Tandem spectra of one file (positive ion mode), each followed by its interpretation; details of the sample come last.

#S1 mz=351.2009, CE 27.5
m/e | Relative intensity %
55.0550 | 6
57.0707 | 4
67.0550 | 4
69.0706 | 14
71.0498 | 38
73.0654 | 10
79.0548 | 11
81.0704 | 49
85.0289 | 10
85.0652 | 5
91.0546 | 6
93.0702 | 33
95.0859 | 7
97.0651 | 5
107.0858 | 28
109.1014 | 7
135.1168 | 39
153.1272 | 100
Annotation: Likely formula C16H30O8 ([M+H]+, ion C16H31O8+).
Assigned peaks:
  m/z 153.1272 C10H17O+
  m/z 135.1168 C10H15+
  m/z 109.1014 C8H13+
  m/z 107.0858 C8H11+
  m/z 97.0651 C6H9O+
  m/z 95.0859 C7H11+
  m/z 93.0702 C7H9+
  m/z 91.0546 C7H7+
  m/z 85.0652 C5H9O+
  m/z 85.0289 C4H5O2+
  m/z 81.0704 C6H9+
  m/z 79.0548 C6H7+
  m/z 73.0654 C4H9O+
  m/z 71.0498 C4H7O+
  m/z 69.0706 C5H9+
  m/z 67.0550 C5H7+
  m/z 57.0707 C4H9+
  m/z 55.0550 C4H7+

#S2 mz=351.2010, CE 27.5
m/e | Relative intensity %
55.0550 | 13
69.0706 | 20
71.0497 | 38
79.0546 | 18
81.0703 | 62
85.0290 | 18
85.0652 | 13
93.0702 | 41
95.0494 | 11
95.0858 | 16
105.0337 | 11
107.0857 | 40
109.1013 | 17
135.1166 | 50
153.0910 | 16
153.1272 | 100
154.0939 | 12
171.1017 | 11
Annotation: Likely formula C16H30O8 ([M+H]+, ion C16H31O8+).
Assigned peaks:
  m/z 171.1017 C9H15O3+
  m/z 153.1272 C10H17O+
  m/z 153.0910 C9H13O2+
  m/z 135.1166 C10H15+
  m/z 109.1013 C8H13+
  m/z 107.0857 C8H11+
  m/z 105.0337 C7H5O+
  m/z 95.0858 C7H11+
  m/z 95.0494 C6H7O+
  m/z 93.0702 C7H9+
  m/z 85.0652 C5H9O+
  m/z 85.0290 C4H5O2+
  m/z 81.0703 C6H9+
  m/z 79.0546 C6H7+
  m/z 71.0497 C4H7O+
  m/z 69.0706 C5H9+
  m/z 55.0550 C4H7+

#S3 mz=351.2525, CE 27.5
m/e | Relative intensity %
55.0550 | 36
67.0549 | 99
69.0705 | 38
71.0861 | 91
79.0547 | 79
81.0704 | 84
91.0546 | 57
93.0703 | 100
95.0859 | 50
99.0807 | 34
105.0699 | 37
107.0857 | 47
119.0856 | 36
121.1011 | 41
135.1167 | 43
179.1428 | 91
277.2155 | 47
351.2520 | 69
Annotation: Ion formula C21H35O4+; adduct and structure open.
Assigned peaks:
  m/z 351.2520 precursor
  m/z 277.2155 C18H29O2+ (loss of C3H6O2)
  m/z 179.1428 C12H19O+
  m/z 135.1167 C10H15+
  m/z 121.1011 C9H13+
  m/z 119.0856 C9H11+
  m/z 107.0857 C8H11+
  m/z 105.0699 C8H9+
  m/z 99.0807 C6H11O+
  m/z 95.0859 C7H11+
  m/z 93.0703 C7H9+
  m/z 91.0546 C7H7+
  m/z 81.0704 C6H9+
  m/z 79.0547 C6H7+
  m/z 71.0861 C5H11+
  m/z 69.0705 C5H9+
  m/z 67.0549 C5H7+
  m/z 55.0550 C4H7+

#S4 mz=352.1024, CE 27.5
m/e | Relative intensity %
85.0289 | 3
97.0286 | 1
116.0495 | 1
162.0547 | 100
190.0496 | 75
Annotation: Ion formula C16H18NO8+; adduct and structure open.
Assigned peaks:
  m/z 190.0496 C10H8NO3+
  m/z 162.0547 C9H8NO2+

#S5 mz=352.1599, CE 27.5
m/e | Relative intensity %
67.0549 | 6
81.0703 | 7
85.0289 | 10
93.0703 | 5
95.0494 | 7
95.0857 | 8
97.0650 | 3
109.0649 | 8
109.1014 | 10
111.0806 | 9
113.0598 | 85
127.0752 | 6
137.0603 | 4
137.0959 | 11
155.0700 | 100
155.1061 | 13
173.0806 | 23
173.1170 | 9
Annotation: Likely formula C14H22O9 ([M+NH4]+, ion C14H26NO9+).
Assigned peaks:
  m/z 173.1170 C9H17O3+
  m/z 173.0806 C8H13O4+
  m/z 155.1061 C9H15O2+
  m/z 155.0700 C8H11O3+
  m/z 137.0959 C9H13O+
  m/z 127.0752 C7H11O2+
  m/z 113.0598 C6H9O2+
  m/z 111.0806 C7H11O+
  m/z 109.1014 C8H13+
  m/z 109.0649 C7H9O+
  m/z 95.0857 C7H11+
  m/z 95.0494 C6H7O+
  m/z 93.0703 C7H9+
  m/z 85.0289 C4H5O2+
  m/z 81.0703 C6H9+
  m/z 67.0549 C5H7+

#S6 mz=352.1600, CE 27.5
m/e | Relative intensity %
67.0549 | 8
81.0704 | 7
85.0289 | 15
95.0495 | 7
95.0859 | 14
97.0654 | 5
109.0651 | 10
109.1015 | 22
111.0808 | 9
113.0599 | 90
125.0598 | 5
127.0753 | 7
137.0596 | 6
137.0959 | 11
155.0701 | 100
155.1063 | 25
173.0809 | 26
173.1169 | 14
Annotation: Likely formula C14H22O9 ([M+NH4]+, ion C14H26NO9+).
Assigned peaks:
  m/z 173.1169 C9H17O3+
  m/z 173.0809 C8H13O4+
  m/z 155.1063 C9H15O2+
  m/z 155.0701 C8H11O3+
  m/z 137.0959 C9H13O+
  m/z 137.0596 C8H9O2+
  m/z 127.0753 C7H11O2+
  m/z 125.0598 C7H9O2+
  m/z 113.0599 C6H9O2+
  m/z 111.0808 C7H11O+
  m/z 109.1015 C8H13+
  m/z 109.0651 C7H9O+
  m/z 97.0654 C6H9O+
  m/z 95.0859 C7H11+
  m/z 95.0495 C6H7O+
  m/z 85.0289 C4H5O2+
  m/z 81.0704 C6H9+
  m/z 67.0549 C5H7+

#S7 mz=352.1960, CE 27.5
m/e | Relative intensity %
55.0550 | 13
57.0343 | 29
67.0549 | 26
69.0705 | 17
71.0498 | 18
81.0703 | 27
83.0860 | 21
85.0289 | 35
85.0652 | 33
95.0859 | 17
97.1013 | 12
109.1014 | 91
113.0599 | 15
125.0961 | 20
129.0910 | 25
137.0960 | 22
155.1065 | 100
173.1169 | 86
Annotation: Ion formula C15H30NO8+; adduct and structure open.
Assigned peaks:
  m/z 173.1169 C9H17O3+
  m/z 155.1065 C9H15O2+
  m/z 137.0960 C9H13O+
  m/z 129.0910 C7H13O2+
  m/z 125.0961 C8H13O+
  m/z 113.0599 C6H9O2+
  m/z 109.1014 C8H13+
  m/z 97.1013 C7H13+
  m/z 95.0859 C7H11+
  m/z 85.0652 C5H9O+
  m/z 85.0289 C4H5O2+
  m/z 83.0860 C6H11+
  m/z 81.0703 C6H9+
  m/z 71.0498 C4H7O+
  m/z 69.0705 C5H9+
  m/z 67.0549 C5H7+
  m/z 57.0343 C3H5O+
  m/z 55.0550 C4H7+

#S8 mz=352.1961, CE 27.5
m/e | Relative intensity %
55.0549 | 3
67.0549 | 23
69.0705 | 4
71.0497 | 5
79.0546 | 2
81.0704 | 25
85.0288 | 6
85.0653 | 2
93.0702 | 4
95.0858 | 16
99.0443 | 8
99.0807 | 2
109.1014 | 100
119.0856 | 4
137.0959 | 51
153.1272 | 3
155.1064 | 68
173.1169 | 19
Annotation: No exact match. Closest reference: [(2S,3R,4S,5S,6R)-3,4,5-trihydroxy-6-(hydroxymethyl)oxan-2-yl] (2E,6E)-8-hydroxy-2,6-dimethylocta-2,6-dienoate, CC(=CCO)CCC=C(C)C(=O)OC1OC(CO)C(O)C(O)C1O ([M+NH4]+ 364.1966), shifted by -12.0000 (-C). (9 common, 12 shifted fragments) Formula C15H26O8, [M+NH4]+. The link is tentative.
Assigned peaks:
  m/z 173.1169 C9H17O3+
  m/z 155.1064 C9H15O2+
  m/z 137.0959 C9H13O+
  m/z 119.0856 C9H11+
  m/z 109.1014 C8H13+
  m/z 99.0807 C6H11O+
  m/z 95.0858 C7H11+
  m/z 93.0702 C7H9+
  m/z 85.0653 C5H9O+
  m/z 85.0288 C4H5O2+
  m/z 81.0704 C6H9+
  m/z 79.0546 C6H7+
  m/z 69.0705 C5H9+
  m/z 67.0549 C5H7+
  m/z 55.0549 C4H7+

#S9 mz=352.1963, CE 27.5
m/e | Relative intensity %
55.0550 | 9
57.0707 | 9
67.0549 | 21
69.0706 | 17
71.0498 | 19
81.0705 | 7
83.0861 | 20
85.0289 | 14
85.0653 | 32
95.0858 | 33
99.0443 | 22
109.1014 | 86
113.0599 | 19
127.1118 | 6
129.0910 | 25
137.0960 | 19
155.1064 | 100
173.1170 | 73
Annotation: Likely formula C15H26O8 ([M+NH4]+, ion C15H30NO8+).
Assigned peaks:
  m/z 173.1170 C9H17O3+
  m/z 155.1064 C9H15O2+
  m/z 137.0960 C9H13O+
  m/z 129.0910 C7H13O2+
  m/z 127.1118 C8H15O+
  m/z 113.0599 C6H9O2+
  m/z 109.1014 C8H13+
  m/z 99.0443 C5H7O2+
  m/z 95.0858 C7H11+
  m/z 85.0653 C5H9O+
  m/z 85.0289 C4H5O2+
  m/z 83.0861 C6H11+
  m/z 81.0705 C6H9+
  m/z 71.0498 C4H7O+
  m/z 69.0706 C5H9+
  m/z 67.0549 C5H7+
  m/z 57.0707 C4H9+
  m/z 55.0550 C4H7+

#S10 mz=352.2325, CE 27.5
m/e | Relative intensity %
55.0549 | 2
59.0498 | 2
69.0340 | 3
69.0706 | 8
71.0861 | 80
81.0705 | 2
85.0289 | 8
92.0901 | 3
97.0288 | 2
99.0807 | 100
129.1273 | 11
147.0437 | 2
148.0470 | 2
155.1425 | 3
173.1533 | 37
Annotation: Likely formula C16H30O7 ([M+NH4]+, ion C16H34NO7+).
Assigned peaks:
  m/z 173.1533 C10H21O2+
  m/z 129.1273 C8H17O+
  m/z 99.0807 C6H11O+
  m/z 85.0289 C4H5O2+
  m/z 71.0861 C5H11+
  m/z 69.0706 C5H9+

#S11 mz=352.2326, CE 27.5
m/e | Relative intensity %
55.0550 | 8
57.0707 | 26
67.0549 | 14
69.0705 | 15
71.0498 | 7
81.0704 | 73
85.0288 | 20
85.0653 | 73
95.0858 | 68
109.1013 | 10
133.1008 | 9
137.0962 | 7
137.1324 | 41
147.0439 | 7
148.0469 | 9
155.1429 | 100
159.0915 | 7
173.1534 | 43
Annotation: Likely formula C16H30O7 ([M+NH4]+, ion C16H34NO7+).
Assigned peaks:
  m/z 173.1534 C10H21O2+
  m/z 155.1429 C10H19O+
  m/z 147.0439 C9H7O2+
  m/z 137.1324 C10H17+
  m/z 137.0962 C9H13O+
  m/z 133.1008 C10H13+
  m/z 109.1013 C8H13+
  m/z 95.0858 C7H11+
  m/z 85.0653 C5H9O+
  m/z 85.0288 C4H5O2+
  m/z 81.0704 C6H9+
  m/z 71.0498 C4H7O+
  m/z 69.0705 C5H9+
  m/z 67.0549 C5H7+
  m/z 57.0707 C4H9+
  m/z 55.0550 C4H7+

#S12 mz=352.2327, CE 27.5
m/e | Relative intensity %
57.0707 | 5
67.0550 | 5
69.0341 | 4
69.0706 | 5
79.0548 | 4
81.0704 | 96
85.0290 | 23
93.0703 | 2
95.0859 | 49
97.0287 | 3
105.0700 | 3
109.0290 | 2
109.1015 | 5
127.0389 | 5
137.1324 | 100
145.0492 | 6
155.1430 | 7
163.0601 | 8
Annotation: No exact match. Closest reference: 2-(hydroxymethyl)-6-[4-(hydroxymethyl)-1-propan-2-ylcyclohex-3-en-1-yl]oxyoxane-3,4,5-triol, CC(C)C1(OC2OC(CO)C(O)C(O)C2O)CC=C(CO)CC1 ([M+NH4]+ 350.2173), shifted by +2.0157 (+H2). 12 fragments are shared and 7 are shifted. Likely C16H30O7, observed as [M+NH4]+. The formula is firmer than the structure.
Assigned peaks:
  m/z 163.0601 C6H11O5+
  m/z 155.1430 C10H19O+
  m/z 145.0492 C6H9O4+
  m/z 137.1324 C10H17+
  m/z 127.0389 C6H7O3+
  m/z 109.1015 C8H13+
  m/z 109.0290 C6H5O2+
  m/z 105.0700 C8H9+
  m/z 97.0287 C5H5O2+
  m/z 95.0859 C7H11+
  m/z 93.0703 C7H9+
  m/z 85.0290 C4H5O2+
  m/z 81.0704 C6H9+
  m/z 79.0548 C6H7+
  m/z 69.0706 C5H9+
  m/z 69.0341 C4H5O+
  m/z 67.0550 C5H7+
  m/z 57.0707 C4H9+

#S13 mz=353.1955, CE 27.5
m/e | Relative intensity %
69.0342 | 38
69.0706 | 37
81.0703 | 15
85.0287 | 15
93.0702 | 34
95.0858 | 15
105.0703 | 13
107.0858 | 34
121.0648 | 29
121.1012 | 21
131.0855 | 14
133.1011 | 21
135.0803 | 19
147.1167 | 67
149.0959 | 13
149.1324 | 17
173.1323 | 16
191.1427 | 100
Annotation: Ion formula C19H29O6+; adduct and structure open.
Assigned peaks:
  m/z 191.1427 C13H19O+
  m/z 173.1323 C13H17+
  m/z 149.1324 C11H17+
  m/z 149.0959 C10H13O+
  m/z 147.1167 C11H15+
  m/z 135.0803 C9H11O+
  m/z 133.1011 C10H13+
  m/z 131.0855 C10H11+
  m/z 121.1012 C9H13+
  m/z 121.0648 C8H9O+
  m/z 107.0858 C8H11+
  m/z 105.0703 C8H9+
  m/z 95.0858 C7H11+
  m/z 93.0702 C7H9+
  m/z 85.0287 C4H5O2+
  m/z 81.0703 C6H9+
  m/z 69.0706 C5H9+
  m/z 69.0342 C4H5O+

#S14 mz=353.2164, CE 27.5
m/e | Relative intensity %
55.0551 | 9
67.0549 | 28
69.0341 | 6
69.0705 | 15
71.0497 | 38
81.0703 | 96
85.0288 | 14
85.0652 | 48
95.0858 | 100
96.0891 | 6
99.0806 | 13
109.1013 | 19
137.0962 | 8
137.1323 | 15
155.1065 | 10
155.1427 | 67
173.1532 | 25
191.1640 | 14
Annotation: Likely formula C16H32O8 ([M+H]+, ion C16H33O8+).
Assigned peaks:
  m/z 191.1640 C10H23O3+
  m/z 173.1532 C10H21O2+
  m/z 155.1427 C10H19O+
  m/z 155.1065 C9H15O2+
  m/z 137.1323 C10H17+
  m/z 137.0962 C9H13O+
  m/z 109.1013 C8H13+
  m/z 99.0806 C6H11O+
  m/z 95.0858 C7H11+
  m/z 85.0652 C5H9O+
  m/z 85.0288 C4H5O2+
  m/z 81.0703 C6H9+
  m/z 71.0497 C4H7O+
  m/z 69.0705 C5H9+
  m/z 69.0341 C4H5O+
  m/z 67.0549 C5H7+
  m/z 55.0551 C4H7+

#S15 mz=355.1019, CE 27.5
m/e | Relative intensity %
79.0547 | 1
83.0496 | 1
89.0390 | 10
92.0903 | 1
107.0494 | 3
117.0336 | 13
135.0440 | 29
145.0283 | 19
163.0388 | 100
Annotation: [M+H]+, C16H18O9, O=C(C=Cc1ccc(O)c(O)c1)OC1CC(O)(C(=O)O)CC(O)C1O, Chlorogenic Acid [level 2] The spectrum does not separate it from Cryptochlorogenic acid (O=C(C=Cc1ccc(O)c(O)c1)OC1C(O)CC(O)(C(=O)O)CC1O).
Assigned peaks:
  m/z 163.0388 C9H7O3+
  m/z 145.0283 C9H5O2+
  m/z 135.0440 C8H7O2+
  m/z 117.0336 C8H5O+
  m/z 107.0494 C7H7O+
  m/z 89.0390 C7H5+

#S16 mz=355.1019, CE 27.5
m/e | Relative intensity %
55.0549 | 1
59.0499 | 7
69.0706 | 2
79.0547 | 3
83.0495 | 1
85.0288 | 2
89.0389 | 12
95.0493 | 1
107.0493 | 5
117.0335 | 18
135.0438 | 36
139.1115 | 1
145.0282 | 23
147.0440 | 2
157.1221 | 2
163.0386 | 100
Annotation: Putatively Chlorogenic Acid (C16H18O9, [M+H]+): C1(OC(=O)C=Cc2ccc(O)c(O)c2)CC(O)(C(=O)O)CC(O)C1O Could also be Cryptochlorogenic acid (O=C(C=Cc1ccc(O)c(O)c1)OC1C(O)CC(O)(C(=O)O)CC1O).
Assigned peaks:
  m/z 163.0386 C9H7O3+
  m/z 145.0282 C9H5O2+
  m/z 135.0438 C8H7O2+
  m/z 117.0335 C8H5O+
  m/z 107.0493 C7H7O+
  m/z 89.0389 C7H5+

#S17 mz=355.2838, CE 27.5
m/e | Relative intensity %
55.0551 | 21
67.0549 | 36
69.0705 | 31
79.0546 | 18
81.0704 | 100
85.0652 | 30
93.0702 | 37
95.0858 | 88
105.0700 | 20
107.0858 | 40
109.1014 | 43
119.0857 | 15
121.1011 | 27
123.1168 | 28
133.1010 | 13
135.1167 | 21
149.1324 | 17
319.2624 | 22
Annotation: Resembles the [M+H]+ spectrum of FA 20:2 (m/z 309.2788); the precursor differs by +CH2O2. 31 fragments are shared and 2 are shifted. Likely C21H38O4, observed as [M+H]+. The link is tentative.
Assigned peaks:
  m/z 319.2624 C21H35O2+ (loss of 2 H2O)
  m/z 149.1324 C11H17+
  m/z 135.1167 C10H15+
  m/z 133.1010 C10H13+
  m/z 123.1168 C9H15+
  m/z 121.1011 C9H13+
  m/z 119.0857 C9H11+
  m/z 109.1014 C8H13+
  m/z 107.0858 C8H11+
  m/z 105.0700 C8H9+
  m/z 95.0858 C7H11+
  m/z 93.0702 C7H9+
  m/z 85.0652 C5H9O+
  m/z 81.0704 C6H9+
  m/z 79.0546 C6H7+
  m/z 67.0549 C5H7+

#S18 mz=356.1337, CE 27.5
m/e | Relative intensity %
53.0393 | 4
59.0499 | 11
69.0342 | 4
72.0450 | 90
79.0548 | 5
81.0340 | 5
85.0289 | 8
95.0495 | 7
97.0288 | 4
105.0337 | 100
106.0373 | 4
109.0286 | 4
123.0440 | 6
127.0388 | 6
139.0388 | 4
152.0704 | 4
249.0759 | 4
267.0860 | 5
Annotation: Ion formula C16H22NO8+; adduct and structure open.
Assigned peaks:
  m/z 267.0860 C13H15O6+ (loss of C3H7NO2)
  m/z 249.0759 C13H13O5+
  m/z 139.0388 C7H7O3+
  m/z 127.0388 C6H7O3+
  m/z 123.0440 C7H7O2+
  m/z 105.0337 C7H5O+
  m/z 97.0288 C5H5O2+
  m/z 95.0495 C6H7O+
  m/z 85.0289 C4H5O2+
  m/z 81.0340 C5H5O+
  m/z 79.0548 C6H7+
  m/z 72.0450 C3H6NO+
  m/z 69.0342 C4H5O+
  m/z 59.0499 C3H7O+

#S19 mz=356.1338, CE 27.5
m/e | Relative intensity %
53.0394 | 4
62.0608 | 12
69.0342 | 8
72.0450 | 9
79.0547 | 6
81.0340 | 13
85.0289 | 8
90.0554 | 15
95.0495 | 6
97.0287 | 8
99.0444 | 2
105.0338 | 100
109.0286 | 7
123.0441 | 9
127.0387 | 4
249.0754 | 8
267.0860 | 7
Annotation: Likely formula C16H21NO8 ([M+H]+, ion C16H22NO8+).
Candidates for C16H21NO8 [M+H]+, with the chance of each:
  O=CNCCOC1OC(COC(=O)c2ccccc2)C(O)C(O)C1O (in silico) 0.20
  not listed 0.80
Assigned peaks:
  m/z 267.0860 C13H15O6+ (loss of C3H7NO2)
  m/z 249.0754 C13H13O5+
  m/z 123.0441 C7H7O2+
  m/z 109.0286 C6H5O2+
  m/z 105.0338 C7H5O+
  m/z 97.0287 C5H5O2+
  m/z 95.0495 C6H7O+
  m/z 90.0554 C3H8NO2+
  m/z 85.0289 C4H5O2+
  m/z 81.0340 C5H5O+
  m/z 79.0547 C6H7+
  m/z 72.0450 C3H6NO+
  m/z 69.0342 C4H5O+
  m/z 62.0608 C2H8NO+
  m/z 53.0394 C4H5+

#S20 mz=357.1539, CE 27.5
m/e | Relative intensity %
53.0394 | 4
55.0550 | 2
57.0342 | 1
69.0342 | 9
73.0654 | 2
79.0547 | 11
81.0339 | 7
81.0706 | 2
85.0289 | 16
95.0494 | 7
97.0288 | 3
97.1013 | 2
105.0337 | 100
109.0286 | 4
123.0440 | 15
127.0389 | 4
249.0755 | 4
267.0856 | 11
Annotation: Likely formula C17H24O8 ([M+H]+, ion C17H25O8+).
Assigned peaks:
  m/z 267.0856 C13H15O6+ (loss of C4H10O2)
  m/z 127.0389 C6H7O3+
  m/z 123.0440 C7H7O2+
  m/z 105.0337 C7H5O+
  m/z 95.0494 C6H7O+
  m/z 85.0289 C4H5O2+
  m/z 81.0339 C5H5O+
  m/z 79.0547 C6H7+
  m/z 69.0342 C4H5O+

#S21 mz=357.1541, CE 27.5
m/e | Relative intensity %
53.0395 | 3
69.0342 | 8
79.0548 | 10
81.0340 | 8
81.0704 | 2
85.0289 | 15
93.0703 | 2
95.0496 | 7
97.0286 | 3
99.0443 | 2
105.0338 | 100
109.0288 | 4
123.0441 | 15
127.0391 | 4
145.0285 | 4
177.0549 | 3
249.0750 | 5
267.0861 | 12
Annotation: Likely formula C17H24O8 ([M+H]+, ion C17H25O8+).
Assigned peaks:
  m/z 267.0861 C13H15O6+ (loss of C4H10O2)
  m/z 145.0285 C9H5O2+
  m/z 123.0441 C7H7O2+
  m/z 109.0288 C6H5O2+
  m/z 105.0338 C7H5O+
  m/z 95.0496 C6H7O+
  m/z 85.0289 C4H5O2+
  m/z 81.0340 C5H5O+
  m/z 79.0548 C6H7+
  m/z 69.0342 C4H5O+

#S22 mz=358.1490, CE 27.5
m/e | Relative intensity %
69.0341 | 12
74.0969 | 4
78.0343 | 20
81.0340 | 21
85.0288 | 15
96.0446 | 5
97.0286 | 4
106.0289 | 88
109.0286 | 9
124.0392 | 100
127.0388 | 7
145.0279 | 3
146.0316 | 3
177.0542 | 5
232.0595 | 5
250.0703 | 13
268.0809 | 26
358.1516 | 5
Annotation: Likely formula C16H23NO8 ([M+H]+, ion C16H24NO8+).
Assigned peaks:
  m/z 358.1516 precursor
  m/z 268.0809 C12H14NO6+ (loss of C4H10O2)
  m/z 177.0542 C10H9O3+
  m/z 127.0388 C6H7O3+
  m/z 124.0392 C6H6NO2+
  m/z 109.0286 C6H5O2+
  m/z 106.0289 C6H4NO+
  m/z 96.0446 C5H6NO+
  m/z 85.0288 C4H5O2+
  m/z 81.0340 C5H5O+
  m/z 78.0343 C5H4N+
  m/z 74.0969 C4H12N+
  m/z 69.0341 C4H5O+

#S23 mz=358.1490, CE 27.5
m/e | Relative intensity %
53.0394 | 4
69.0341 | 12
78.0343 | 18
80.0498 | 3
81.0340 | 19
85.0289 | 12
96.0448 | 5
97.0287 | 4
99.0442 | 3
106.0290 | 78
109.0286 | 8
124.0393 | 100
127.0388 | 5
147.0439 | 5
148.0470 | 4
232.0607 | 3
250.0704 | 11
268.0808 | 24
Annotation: Likely formula C16H23NO8 ([M+H]+, ion C16H24NO8+).
Assigned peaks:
  m/z 147.0439 C9H7O2+
  m/z 127.0388 C6H7O3+
  m/z 124.0393 C6H6NO2+
  m/z 109.0286 C6H5O2+
  m/z 106.0290 C6H4NO+
  m/z 97.0287 C5H5O2+
  m/z 96.0448 C5H6NO+
  m/z 85.0289 C4H5O2+
  m/z 81.0340 C5H5O+
  m/z 78.0343 C5H4N+
  m/z 69.0341 C4H5O+

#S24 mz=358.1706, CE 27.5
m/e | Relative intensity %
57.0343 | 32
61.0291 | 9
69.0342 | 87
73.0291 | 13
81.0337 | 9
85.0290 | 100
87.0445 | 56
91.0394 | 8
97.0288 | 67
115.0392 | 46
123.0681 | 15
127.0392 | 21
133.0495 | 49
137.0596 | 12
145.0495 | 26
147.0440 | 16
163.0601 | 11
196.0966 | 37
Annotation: Ion formula C13H28NO10+; adduct and structure open. Class: Organooxygen compounds.
Assigned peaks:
  m/z 196.0966 C10H14NO3+
  m/z 163.0601 C6H11O5+
  m/z 147.0440 C9H7O2+
  m/z 145.0495 C6H9O4+
  m/z 137.0596 C8H9O2+
  m/z 133.0495 C5H9O4+
  m/z 127.0392 C6H7O3+
  m/z 115.0392 C5H7O3+
  m/z 97.0288 C5H5O2+
  m/z 91.0394 C3H7O3+
  m/z 87.0445 C4H7O2+
  m/z 85.0290 C4H5O2+
  m/z 81.0337 C5H5O+
  m/z 73.0291 C3H5O2+
  m/z 69.0342 C4H5O+
  m/z 61.0291 C2H5O2+
  m/z 57.0343 C3H5O+

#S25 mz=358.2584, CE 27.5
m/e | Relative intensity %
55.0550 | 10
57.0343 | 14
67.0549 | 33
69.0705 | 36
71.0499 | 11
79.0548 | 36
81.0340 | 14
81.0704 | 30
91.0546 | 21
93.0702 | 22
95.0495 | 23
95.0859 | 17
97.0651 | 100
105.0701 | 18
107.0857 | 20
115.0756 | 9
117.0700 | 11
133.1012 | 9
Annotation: Likely formula C19H32O5 ([M+NH4]+, ion C19H36NO5+).
Assigned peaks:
  m/z 133.1012 C10H13+
  m/z 117.0700 C9H9+
  m/z 115.0756 C6H11O2+
  m/z 107.0857 C8H11+
  m/z 105.0701 C8H9+
  m/z 97.0651 C6H9O+
  m/z 95.0859 C7H11+
  m/z 95.0495 C6H7O+
  m/z 93.0702 C7H9+
  m/z 91.0546 C7H7+
  m/z 81.0704 C6H9+
  m/z 81.0340 C5H5O+
  m/z 79.0548 C6H7+
  m/z 71.0499 C4H7O+
  m/z 69.0705 C5H9+
  m/z 67.0549 C5H7+
  m/z 57.0343 C3H5O+
  m/z 55.0550 C4H7+

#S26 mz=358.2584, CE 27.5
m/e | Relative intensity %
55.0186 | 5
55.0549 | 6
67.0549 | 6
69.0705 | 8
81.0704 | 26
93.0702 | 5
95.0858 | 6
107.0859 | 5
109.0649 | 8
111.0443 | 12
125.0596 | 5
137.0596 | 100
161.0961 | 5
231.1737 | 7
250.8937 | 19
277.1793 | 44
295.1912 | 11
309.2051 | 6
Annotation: Likely formula C19H32O5 ([M+NH4]+, ion C19H36NO5+).
Candidates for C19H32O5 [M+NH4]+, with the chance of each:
  COC(=O)CCCCCCCCCCC1(OC)OC(=O)C(C)=C1C 0.26
  not listed 0.74
Assigned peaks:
  m/z 295.1912 C17H27O4+ (loss of C2H9NO)
  m/z 277.1793 C17H25O3+ (loss of C2H11NO2)
  m/z 231.1737 C16H23O+
  m/z 161.0961 C11H13O+
  m/z 137.0596 C8H9O2+
  m/z 125.0596 C7H9O2+
  m/z 111.0443 C6H7O2+
  m/z 109.0649 C7H9O+
  m/z 107.0859 C8H11+
  m/z 95.0858 C7H11+
  m/z 93.0702 C7H9+
  m/z 81.0704 C6H9+
  m/z 69.0705 C5H9+
  m/z 67.0549 C5H7+
  m/z 55.0549 C4H7+
  m/z 55.0186 C3H3O+

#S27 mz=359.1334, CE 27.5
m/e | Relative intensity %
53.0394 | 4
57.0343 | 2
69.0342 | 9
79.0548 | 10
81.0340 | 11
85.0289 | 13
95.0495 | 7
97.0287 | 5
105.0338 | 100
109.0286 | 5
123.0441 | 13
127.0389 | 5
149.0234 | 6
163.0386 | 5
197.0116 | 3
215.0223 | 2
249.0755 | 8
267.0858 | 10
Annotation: Likely formula C16H22O9 ([M+H]+, ion C16H23O9+).
Candidates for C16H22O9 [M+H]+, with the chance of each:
  O=C(OCC1OC(OC(CO)CO)C(O)C(O)C1O)c1ccccc1 0.08
  O=C(OCC1OC(OCC(O)CO)C(O)C(O)C1O)c1ccccc1 (in silico) 0.03
  not listed 0.89
Assigned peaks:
  m/z 267.0858 C13H15O6+ (loss of C3H8O3)
  m/z 249.0755 C13H13O5+
  m/z 163.0386 C9H7O3+
  m/z 149.0234 C8H5O3+
  m/z 127.0389 C6H7O3+
  m/z 123.0441 C7H7O2+
  m/z 109.0286 C6H5O2+
  m/z 105.0338 C7H5O+
  m/z 97.0287 C5H5O2+
  m/z 95.0495 C6H7O+
  m/z 85.0289 C4H5O2+
  m/z 81.0340 C5H5O+
  m/z 79.0548 C6H7+
  m/z 69.0342 C4H5O+

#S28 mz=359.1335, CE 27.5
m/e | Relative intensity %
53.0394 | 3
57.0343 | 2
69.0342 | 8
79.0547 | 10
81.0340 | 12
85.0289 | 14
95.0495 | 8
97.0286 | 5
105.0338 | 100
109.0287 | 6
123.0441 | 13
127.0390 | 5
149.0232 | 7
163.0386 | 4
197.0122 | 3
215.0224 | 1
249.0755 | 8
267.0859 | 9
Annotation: Likely formula C16H22O9 ([M+H]+, ion C16H23O9+).
Candidates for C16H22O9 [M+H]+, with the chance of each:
  O=C(OCC1OC(OC(CO)CO)C(O)C(O)C1O)c1ccccc1 0.08
  O=C(OCC1OC(OCC(O)CO)C(O)C(O)C1O)c1ccccc1 (in silico) 0.03
  not listed 0.89
Assigned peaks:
  m/z 267.0859 C13H15O6+ (loss of C3H8O3)
  m/z 249.0755 C13H13O5+
  m/z 163.0386 C9H7O3+
  m/z 149.0232 C8H5O3+
  m/z 127.0390 C6H7O3+
  m/z 123.0441 C7H7O2+
  m/z 109.0287 C6H5O2+
  m/z 105.0338 C7H5O+
  m/z 97.0286 C5H5O2+
  m/z 95.0495 C6H7O+
  m/z 85.0289 C4H5O2+
  m/z 81.0340 C5H5O+
  m/z 79.0547 C6H7+
  m/z 69.0342 C4H5O+

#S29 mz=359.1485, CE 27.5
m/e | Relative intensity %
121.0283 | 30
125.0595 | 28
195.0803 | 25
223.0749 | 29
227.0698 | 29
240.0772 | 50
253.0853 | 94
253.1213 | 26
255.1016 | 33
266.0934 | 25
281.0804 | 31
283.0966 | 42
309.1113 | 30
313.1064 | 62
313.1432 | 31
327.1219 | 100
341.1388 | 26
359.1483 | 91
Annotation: Likely formula C20H22O6 ([M+H]+, ion C20H23O6+).
Candidates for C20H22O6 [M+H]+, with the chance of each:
  COc1cc(-c2cc3cc(CCCO)cc(OC)c3o2)cc(OC)c1O 0.44
  not listed 0.56
Assigned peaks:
  m/z 359.1483 precursor
  m/z 341.1388 C20H21O5+ (loss of H2O)
  m/z 327.1219 C19H19O5+ (loss of CH4O)
  m/z 313.1432 C19H21O4+ (loss of CH2O2)
  m/z 313.1064 C18H17O5+ (loss of C2H6O)
  m/z 309.1113 C19H17O4+ (loss of CH6O2)
  m/z 283.0966 C17H15O4+ (loss of C3H8O2)
  m/z 281.0804 C17H13O4+ (loss of C3H10O2)
  m/z 266.0934 C17H14O3+•
  m/z 255.1016 C16H15O3+
  m/z 253.0853 C16H13O3+
  m/z 227.0698 C14H11O3+
  m/z 223.0749 C15H11O2+
  m/z 195.0803 C14H11O+
  m/z 125.0595 C7H9O2+
  m/z 121.0283 C7H5O2+

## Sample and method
Organism listed for the study: Prunus persica
Mass spectrometer: Q Exactive
Data set: Reference metabolome of Prunus persica, several tissues, redundant spectra removed
